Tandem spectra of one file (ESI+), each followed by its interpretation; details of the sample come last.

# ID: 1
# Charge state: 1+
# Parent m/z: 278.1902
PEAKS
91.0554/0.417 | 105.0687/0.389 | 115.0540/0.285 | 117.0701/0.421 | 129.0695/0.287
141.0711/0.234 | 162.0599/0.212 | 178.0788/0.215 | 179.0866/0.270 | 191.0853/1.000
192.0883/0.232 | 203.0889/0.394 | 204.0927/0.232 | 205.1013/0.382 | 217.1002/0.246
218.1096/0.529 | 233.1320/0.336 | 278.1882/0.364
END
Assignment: The ion is C20H24N+. Class: Dibenzocycloheptenes. RT = 240 s.
Fragment ions: 278.1882: precursor | 233.1320: C18H17+ (loss of C2H7N) | 205.1013: C16H13+ (loss of C4H11N) | 191.0853: C15H11+ (loss of C5H13N) | 179.0866: C14H11+ (loss of C6H13N) | 141.0711: C11H9+ | 129.0695: C10H9+ | 117.0701: C9H9+ | 115.0540: C9H7+ | 105.0687: C8H9+ | 91.0554: C7H7+

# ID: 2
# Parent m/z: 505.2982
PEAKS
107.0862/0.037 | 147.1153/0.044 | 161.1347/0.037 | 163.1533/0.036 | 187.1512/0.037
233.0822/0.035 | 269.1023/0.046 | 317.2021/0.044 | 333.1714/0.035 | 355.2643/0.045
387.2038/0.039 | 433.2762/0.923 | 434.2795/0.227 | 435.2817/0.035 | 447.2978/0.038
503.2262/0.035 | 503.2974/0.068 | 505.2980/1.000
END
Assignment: Unassigned. RT = 284 s

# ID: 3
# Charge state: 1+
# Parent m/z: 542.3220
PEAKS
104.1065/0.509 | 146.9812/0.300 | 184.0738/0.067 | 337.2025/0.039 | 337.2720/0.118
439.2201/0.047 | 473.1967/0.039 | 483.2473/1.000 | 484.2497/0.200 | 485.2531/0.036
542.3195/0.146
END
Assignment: Ion C26H50NNaO7P+, likely [M+Na]+ of C26H50NO7P; structure open. Class: Glycerophospholipids. RT = 381 s.
Fragment ions: 542.3195: precursor | 483.2473: C23H41NaO7P+ (loss of C3H9N) | 439.2201: C21H37NaO6P+ | 146.9812: C2H5NaO4P+ | 104.1065: C5H14NO+

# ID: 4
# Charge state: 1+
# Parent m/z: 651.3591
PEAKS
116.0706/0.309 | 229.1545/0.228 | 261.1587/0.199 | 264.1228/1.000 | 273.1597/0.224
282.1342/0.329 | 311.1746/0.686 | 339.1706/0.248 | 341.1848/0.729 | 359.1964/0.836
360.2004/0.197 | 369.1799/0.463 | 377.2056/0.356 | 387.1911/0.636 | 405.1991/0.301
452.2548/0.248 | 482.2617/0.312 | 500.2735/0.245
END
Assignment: Ion C32H51N4O10+, likely [M+H]+ of C32H50N4O10; structure open. Class: Carboxylic acids and derivatives. RT = 228 s.
Fragment ions: 500.2735: C27H38N3O6+ | 387.1911: C21H27N2O5+ | 369.1799: C21H25N2O4+ | 359.1964: C20H27N2O4+ | 341.1848: C20H25N2O3+ | 339.1706: C20H23N2O3+ | 311.1746: C19H23N2O2+ | 282.1342: C14H20NO5+ | 273.1597: C16H21N2O2+ | 264.1228: C14H18NO4+ | 261.1587: C15H21N2O2+ | 229.1545: C11H21N2O3+ | 116.0706: C5H10NO2+
Possible structures for C32H50N4O10 [M+H]+ (probability): CC(C)CC(NC(=O)C(Cc1ccccc1)NCC(=O)C(O)C(O)C(O)CO)C(=O)NC(CC(C)C)C(=O)N1CCCC1C(=O)O (in silico), p=0.18 | something else, p=0.82

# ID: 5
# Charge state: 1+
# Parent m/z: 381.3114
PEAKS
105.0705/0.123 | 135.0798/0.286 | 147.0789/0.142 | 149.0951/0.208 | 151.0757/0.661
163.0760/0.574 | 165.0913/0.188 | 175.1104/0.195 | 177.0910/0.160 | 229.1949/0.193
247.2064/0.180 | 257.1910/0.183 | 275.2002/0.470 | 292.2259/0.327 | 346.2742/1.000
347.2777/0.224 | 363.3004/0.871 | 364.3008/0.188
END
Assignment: Tentative composition C22H41N2O3+. RT = 309 s.
Fragment ions: 363.3004: C22H39N2O2+ (loss of H2O) | 346.2742: C22H36NO2+ (loss of H2O + NH3) | 292.2259: C18H30NO2+ (loss of C4H11NO) | 247.2064: C17H27O+ | 177.0910: C11H13O2+ | 175.1104: C12H15O+ | 165.0913: C10H13O2+ | 163.0760: C10H11O2+ | 151.0757: C9H11O2+ | 149.0951: C10H13O+ | 135.0798: C9H11O+ | 105.0705: C8H9+

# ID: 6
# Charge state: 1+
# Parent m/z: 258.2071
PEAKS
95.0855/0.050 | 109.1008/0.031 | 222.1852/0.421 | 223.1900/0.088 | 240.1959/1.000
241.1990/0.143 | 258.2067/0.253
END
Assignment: Ion C14H28NO3+, likely [M+H]+ of C14H27NO3; structure open. RT = 178 s.
Fragment ions: 258.2067: precursor | 240.1959: C14H26NO2+ (loss of H2O) | 222.1852: C14H24NO+ (loss of 2 H2O) | 95.0855: C7H11+
Possible structures for C14H27NO3 [M+H]+ (probability): CC1NC(CCCCCCCC(=O)O)CCC1O, p=0.12 | something else, p=0.88

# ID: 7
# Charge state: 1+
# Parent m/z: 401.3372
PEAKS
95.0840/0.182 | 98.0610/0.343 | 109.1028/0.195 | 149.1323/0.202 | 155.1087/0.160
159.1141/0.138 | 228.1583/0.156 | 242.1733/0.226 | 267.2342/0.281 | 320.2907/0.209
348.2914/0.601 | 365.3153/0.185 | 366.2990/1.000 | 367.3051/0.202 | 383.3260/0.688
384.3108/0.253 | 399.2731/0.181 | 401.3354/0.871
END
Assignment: Ion C22H45N2O4+, likely [M+H]+ of C22H44N2O4; structure open. RT = 274 s.
Fragment ions: 401.3354: precursor | 384.3108: C22H42NO4+ (loss of NH3) | 383.3260: C22H43N2O3+ (loss of H2O) | 366.2990: C22H40NO3+ (loss of H2O + NH3) | 365.3153: C22H41N2O2+ (loss of 2 H2O) | 348.2914: C22H38NO2+ (loss of 2 H2O + NH3) | 242.1733: C13H24NO3+ | 228.1583: C12H22NO3+ | 159.1141: C7H15N2O2+ | 149.1323: C11H17+ | 98.0610: C5H8NO+

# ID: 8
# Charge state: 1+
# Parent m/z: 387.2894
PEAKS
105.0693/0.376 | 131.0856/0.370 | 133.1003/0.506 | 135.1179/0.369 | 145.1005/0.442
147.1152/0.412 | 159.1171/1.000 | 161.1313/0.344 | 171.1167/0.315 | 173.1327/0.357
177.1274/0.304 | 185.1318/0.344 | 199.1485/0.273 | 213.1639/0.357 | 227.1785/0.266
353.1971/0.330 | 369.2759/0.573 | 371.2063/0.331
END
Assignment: The ion is C25H39O3+. Class: Steroids and steroid derivatives. RT = 336 s.
Fragment ions: 369.2759: C25H37O2+ (loss of H2O) | 227.1785: C17H23+ | 213.1639: C16H21+ | 199.1485: C15H19+ | 185.1318: C14H17+ | 177.1274: C12H17O+ | 173.1327: C13H17+ | 171.1167: C13H15+ | 161.1313: C12H17+ | 159.1171: C12H15+ | 145.1005: C11H13+ | 135.1179: C10H15+ | 133.1003: C10H13+ | 131.0856: C10H11+ | 105.0693: C8H9+

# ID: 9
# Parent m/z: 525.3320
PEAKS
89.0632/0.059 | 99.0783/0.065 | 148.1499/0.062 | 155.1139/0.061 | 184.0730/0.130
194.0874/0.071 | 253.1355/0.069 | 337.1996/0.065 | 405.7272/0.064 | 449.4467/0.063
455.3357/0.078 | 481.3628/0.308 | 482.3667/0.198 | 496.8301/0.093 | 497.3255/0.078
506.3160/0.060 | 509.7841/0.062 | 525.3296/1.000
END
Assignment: Not annotated. RT = 440 s

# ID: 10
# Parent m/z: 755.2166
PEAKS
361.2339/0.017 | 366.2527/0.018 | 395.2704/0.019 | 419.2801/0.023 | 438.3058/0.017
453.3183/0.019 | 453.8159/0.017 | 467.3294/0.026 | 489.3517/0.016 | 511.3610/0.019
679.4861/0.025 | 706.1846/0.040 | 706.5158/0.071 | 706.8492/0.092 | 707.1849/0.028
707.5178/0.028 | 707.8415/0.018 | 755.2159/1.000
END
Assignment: No confident match or formula. RT = 680 s

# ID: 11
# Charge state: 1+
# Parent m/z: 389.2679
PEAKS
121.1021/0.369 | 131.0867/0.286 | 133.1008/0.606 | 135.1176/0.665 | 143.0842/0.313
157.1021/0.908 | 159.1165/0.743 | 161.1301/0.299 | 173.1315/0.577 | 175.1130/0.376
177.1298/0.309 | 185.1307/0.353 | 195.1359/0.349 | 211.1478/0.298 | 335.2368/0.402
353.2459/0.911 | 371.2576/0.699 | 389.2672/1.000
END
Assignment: C24H36O4, [M+H]+: CC(CCC(=O)O)C1CCC2C3CC(=O)C4CC(=O)CCC4(C)C3CCC12C or an isomer (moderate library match). RT = 313 s.
Fragment ions: 389.2672: precursor | 371.2576: C24H35O3+ (loss of H2O) | 353.2459: C24H33O2+ (loss of 2 H2O) | 335.2368: C24H31O+ (loss of 3 H2O) | 211.1478: C16H19+ | 175.1130: C12H15O+ | 173.1315: C13H17+ | 159.1165: C12H15+ | 157.1021: C12H13+ | 143.0842: C11H11+ | 135.1176: C10H15+ | 133.1008: C10H13+ | 131.0867: C10H11+ | 121.1021: C9H13+

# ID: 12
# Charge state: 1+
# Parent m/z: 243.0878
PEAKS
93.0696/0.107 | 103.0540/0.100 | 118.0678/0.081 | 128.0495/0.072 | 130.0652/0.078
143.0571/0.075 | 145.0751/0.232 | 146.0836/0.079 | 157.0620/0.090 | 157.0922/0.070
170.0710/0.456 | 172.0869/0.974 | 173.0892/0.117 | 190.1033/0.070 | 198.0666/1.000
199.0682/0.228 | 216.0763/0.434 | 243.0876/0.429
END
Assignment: Level 3: C12H10N4O2 | [M+H]+ | lumichrome or isomer | Cc1cc2nc3nc(O)nc(O)c3nc2cc1C. Compound class: Organoheterocyclic compounds > Pteridines and derivatives. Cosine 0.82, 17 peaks. RT = 212 s.
Fragment ions: 243.0876: precursor | 216.0763: C11H10N3O2+ (loss of HCN) | 198.0666: C11H8N3O+ (loss of CH3NO) | 172.0869: C10H10N3+ (loss of C2HNO2) | 170.0710: C10H8N3+ (loss of C2H3NO2) | 145.0751: C9H9N2+ (loss of C3H2N2O2) | 130.0652: C9H8N+ | 103.0540: C8H7+

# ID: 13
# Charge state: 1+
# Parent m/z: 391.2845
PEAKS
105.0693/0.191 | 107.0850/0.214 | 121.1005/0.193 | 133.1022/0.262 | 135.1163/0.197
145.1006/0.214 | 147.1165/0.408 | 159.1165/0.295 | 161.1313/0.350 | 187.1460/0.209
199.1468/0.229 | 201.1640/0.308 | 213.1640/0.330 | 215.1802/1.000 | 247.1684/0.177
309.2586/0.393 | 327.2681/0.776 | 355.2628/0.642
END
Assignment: Level 2: 12-Ketolithocholic acid | C24H38O4 | [M+H]+ | CC(CCC(=O)O)C1CCC2C3CCC4CC(O)CCC4(C)C3CC(=O)C12C. Compound class: Steroids and steroid derivatives. RT = 325 s.
Fragment ions: 355.2628: C24H35O2+ (loss of 2 H2O) | 327.2681: C23H35O+ (loss of CH2O2 + H2O) | 309.2586: C23H33+ (loss of CH6O4) | 247.1684: C16H23O2+ | 215.1802: C16H23+ | 213.1640: C16H21+ | 201.1640: C15H21+ | 199.1468: C15H19+ | 161.1313: C12H17+ | 159.1165: C12H15+ | 147.1165: C11H15+ | 145.1006: C11H13+ | 135.1163: C10H15+ | 133.1022: C10H13+ | 121.1005: C9H13+ | 107.0850: C8H11+ | 105.0693: C8H9+

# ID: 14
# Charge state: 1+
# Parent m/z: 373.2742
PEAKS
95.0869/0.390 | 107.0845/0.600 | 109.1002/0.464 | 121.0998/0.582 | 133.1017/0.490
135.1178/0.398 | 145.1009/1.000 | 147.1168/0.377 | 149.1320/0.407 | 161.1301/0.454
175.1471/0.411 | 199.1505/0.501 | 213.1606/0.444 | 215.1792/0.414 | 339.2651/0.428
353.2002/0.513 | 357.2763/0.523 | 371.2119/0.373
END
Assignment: The ion is C24H37O3+. Class: Steroids and steroid derivatives. RT = 345 s.
Fragment ions: 215.1792: C16H23+ | 175.1471: C13H19+ | 149.1320: C11H17+ | 147.1168: C11H15+ | 145.1009: C11H13+ | 135.1178: C10H15+ | 133.1017: C10H13+ | 121.0998: C9H13+ | 109.1002: C8H13+ | 107.0845: C8H11+
Possible structures (probability): 12-Ketolithocholic acid, CC(CCC(=O)O)C1CCC2C3CCC4CC(O)CCC4(C)C3CC(=O)C12C as [M+H-H2O]+, p=0.06 | CC(C=CC(=O)O)C1CCC2C3CCC4CCCCC4(C)C3CC(=O)C12C as [M+H]+, p=0.05 | something else, p=0.89

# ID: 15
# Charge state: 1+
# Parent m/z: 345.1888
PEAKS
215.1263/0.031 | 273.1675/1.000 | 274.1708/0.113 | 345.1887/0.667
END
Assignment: Ion C15H30NaO7+, likely [M+Na]+ of C15H30O7; structure open. RT = 229 s.
Possible structures for C15H30O7 [M+Na]+ (probability): CC(O)COC(C)COC(C)COC(C)COCCC(=O)O, p=0.22 | CC(O)COC(C)COC(C)COC(C)COC(C)C(=O)O (in silico), p=0.12 | CCCCOCCOCCOCCOCCOCCC(=O)O, p=0.07 | something else, p=0.59

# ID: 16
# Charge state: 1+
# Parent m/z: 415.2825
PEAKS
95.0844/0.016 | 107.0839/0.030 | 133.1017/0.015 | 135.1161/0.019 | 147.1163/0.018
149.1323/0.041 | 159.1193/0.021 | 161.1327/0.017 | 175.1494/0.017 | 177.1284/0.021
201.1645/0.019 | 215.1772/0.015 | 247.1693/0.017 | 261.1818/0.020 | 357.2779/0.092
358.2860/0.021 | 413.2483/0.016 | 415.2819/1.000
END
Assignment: The ion is C24H40NaO4+. Class: Steroids and steroid derivatives. RT = 362 s.
Fragment ions: 415.2819: precursor | 261.1818: C15H26NaO2+ | 247.1693: C16H23O2+ | 201.1645: C15H21+ | 177.1284: C12H17O+ | 175.1494: C13H19+ | 161.1327: C12H17+ | 149.1323: C11H17+ | 147.1163: C11H15+ | 135.1161: C10H15+ | 133.1017: C10H13+

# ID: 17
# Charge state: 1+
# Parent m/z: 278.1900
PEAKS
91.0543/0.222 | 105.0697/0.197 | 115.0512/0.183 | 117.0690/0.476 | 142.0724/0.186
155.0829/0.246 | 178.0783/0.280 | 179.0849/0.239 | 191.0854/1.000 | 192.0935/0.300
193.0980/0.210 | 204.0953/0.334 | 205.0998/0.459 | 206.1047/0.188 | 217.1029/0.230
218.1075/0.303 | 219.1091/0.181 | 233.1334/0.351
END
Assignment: The ion is C20H24N+. Class: Dibenzocycloheptenes. RT = 827 s.
Fragment ions: 233.1334: C18H17+ (loss of C2H7N) | 205.0998: C16H13+ (loss of C4H11N) | 191.0854: C15H11+ (loss of C5H13N) | 179.0849: C14H11+ (loss of C6H13N) | 117.0690: C9H9+ | 105.0697: C8H9+ | 91.0543: C7H7+

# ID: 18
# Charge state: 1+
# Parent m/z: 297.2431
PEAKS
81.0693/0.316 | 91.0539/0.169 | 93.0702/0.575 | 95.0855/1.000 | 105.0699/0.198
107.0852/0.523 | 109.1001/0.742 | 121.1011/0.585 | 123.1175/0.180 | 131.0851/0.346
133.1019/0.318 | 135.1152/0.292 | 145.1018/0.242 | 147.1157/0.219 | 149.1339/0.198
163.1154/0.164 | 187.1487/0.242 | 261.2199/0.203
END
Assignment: The ion is C18H33O3+. RT = 338 s.
Fragment ions: 261.2199: C18H29O+ (loss of 2 H2O) | 147.1157: C11H15+ | 145.1018: C11H13+ | 133.1019: C10H13+ | 131.0851: C10H11+ | 123.1175: C9H15+ | 121.1011: C9H13+ | 109.1001: C8H13+ | 107.0852: C8H11+ | 105.0699: C8H9+ | 95.0855: C7H11+ | 93.0702: C7H9+ | 91.0539: C7H7+ | 81.0693: C6H9+

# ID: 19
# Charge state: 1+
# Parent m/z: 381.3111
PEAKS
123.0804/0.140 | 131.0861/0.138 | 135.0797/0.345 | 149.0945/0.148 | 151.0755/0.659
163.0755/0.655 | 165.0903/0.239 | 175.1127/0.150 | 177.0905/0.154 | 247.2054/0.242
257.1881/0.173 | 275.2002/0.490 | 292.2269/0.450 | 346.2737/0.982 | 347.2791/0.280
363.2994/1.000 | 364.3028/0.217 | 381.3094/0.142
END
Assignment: Tentative composition C22H41N2O3+. RT = 311 s.
Fragment ions: 381.3094: precursor | 363.2994: C22H39N2O2+ (loss of H2O) | 346.2737: C22H36NO2+ (loss of H2O + NH3) | 292.2269: C18H30NO2+ (loss of C4H11NO) | 247.2054: C17H27O+ | 177.0905: C11H13O2+ | 175.1127: C12H15O+ | 165.0903: C10H13O2+ | 163.0755: C10H11O2+ | 151.0755: C9H11O2+ | 135.0797: C9H11O+ | 131.0861: C10H11+ | 123.0804: C8H11O+

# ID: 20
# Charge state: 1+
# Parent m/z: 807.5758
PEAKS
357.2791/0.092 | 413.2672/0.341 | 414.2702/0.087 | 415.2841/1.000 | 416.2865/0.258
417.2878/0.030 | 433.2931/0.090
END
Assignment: The ion is C48H80NaO8+. Class: Steroids and steroid derivatives. RT = 364 s

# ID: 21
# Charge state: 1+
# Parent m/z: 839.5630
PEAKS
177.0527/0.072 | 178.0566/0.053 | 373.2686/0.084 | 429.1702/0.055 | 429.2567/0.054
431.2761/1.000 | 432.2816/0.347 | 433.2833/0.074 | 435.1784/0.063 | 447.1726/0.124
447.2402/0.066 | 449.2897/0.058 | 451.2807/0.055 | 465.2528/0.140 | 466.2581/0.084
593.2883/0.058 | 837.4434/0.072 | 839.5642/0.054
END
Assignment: The ion is C48H80NaO10+. RT = 318 s.
Fragment ions: 839.5642: precursor | 447.2402: C25H35O7+ | 373.2686: C22H38NaO3+ | 177.0527: C8H10NaO3+

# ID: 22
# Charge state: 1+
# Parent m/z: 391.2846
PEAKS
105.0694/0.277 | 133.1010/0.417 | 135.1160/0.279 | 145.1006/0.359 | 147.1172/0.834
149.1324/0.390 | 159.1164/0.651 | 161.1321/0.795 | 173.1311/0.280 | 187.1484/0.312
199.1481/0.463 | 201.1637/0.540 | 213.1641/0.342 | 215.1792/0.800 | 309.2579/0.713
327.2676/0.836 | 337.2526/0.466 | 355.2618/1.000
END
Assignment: Neutral formula C24H38O4 ([M+H]+); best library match 12-Ketolithocholic acid, SMILES C(=O)(O)CCC(C)C1CCC2C3CCC4CC(O)CCC4(C)C3CC(=O)C12C. Class: Steroids and steroid derivatives. RT = 332 s.
Fragment ions: 355.2618: C24H35O2+ (loss of 2 H2O) | 337.2526: C24H33O+ (loss of 3 H2O) | 327.2676: C23H35O+ (loss of CH2O2 + H2O) | 309.2579: C23H33+ (loss of CH6O4) | 215.1792: C16H23+ | 213.1641: C16H21+ | 201.1637: C15H21+ | 199.1481: C15H19+ | 187.1484: C14H19+ | 173.1311: C13H17+ | 161.1321: C12H17+ | 159.1164: C12H15+ | 149.1324: C11H17+ | 147.1172: C11H15+ | 145.1006: C11H13+ | 135.1160: C10H15+ | 133.1010: C10H13+ | 105.0694: C8H9+

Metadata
Organism or sample type: Mus musculus
Mass spectrometer: maXis
Time: day after treatment: d8
Treatment: 2FL in drinking water
Method: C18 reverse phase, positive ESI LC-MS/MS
Treatment stage: Post-treatment
Material: feces
Tags: Metabolomics
Repository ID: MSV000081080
